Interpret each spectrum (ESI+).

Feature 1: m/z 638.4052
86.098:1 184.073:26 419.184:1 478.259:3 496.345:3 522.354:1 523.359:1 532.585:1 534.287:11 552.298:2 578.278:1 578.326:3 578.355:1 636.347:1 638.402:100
No annotation. Elutes at 1.7 min.

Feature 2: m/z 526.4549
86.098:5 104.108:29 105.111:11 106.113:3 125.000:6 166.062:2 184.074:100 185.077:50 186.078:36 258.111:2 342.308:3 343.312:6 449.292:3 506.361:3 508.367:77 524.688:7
Unknown. Elutes at 2.4 min.

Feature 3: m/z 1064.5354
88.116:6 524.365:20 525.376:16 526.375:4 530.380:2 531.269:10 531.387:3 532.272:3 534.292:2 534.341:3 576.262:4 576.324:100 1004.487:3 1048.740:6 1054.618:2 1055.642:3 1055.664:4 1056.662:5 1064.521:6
No confident match or formula. Elutes at 2.2 min.

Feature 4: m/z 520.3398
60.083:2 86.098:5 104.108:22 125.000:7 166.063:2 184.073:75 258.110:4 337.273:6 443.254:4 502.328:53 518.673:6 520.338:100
Level 3: LPC 18:2 | C26H50NO7P | [M+H]+. Double-bond position and branching are not determined. Elutes at 1.3 min.

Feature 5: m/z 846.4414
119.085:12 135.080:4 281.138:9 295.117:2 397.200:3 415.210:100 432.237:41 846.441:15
Not annotated. Elutes at 0.6 min.

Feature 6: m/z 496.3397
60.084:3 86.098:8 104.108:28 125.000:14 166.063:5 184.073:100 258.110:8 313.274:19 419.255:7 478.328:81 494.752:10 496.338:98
[M+H]+ of LPC 16:0, C24H50NO7P (rule-based lipid annotation). The spectrum gives chain length, not branching or attachment site. Elutes at 1.6 min.

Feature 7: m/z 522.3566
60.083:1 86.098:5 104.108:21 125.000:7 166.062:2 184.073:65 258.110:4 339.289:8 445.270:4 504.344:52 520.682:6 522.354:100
LPC 18:1, C26H52NO7P, [M+H]+; lysophosphatidylcholine by its class-specific fragments. The chain is known only by its carbons and double bonds. Elutes at 1.8 min.

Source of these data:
Organism: Rattus norvegicus
Treatment: caloric restriction 40%
Method: reversed phase LC-QTOF
Time: 52 weeks of diet
Feeding state: Fast
Genotype: high capacity runner
Material: plasma
Study: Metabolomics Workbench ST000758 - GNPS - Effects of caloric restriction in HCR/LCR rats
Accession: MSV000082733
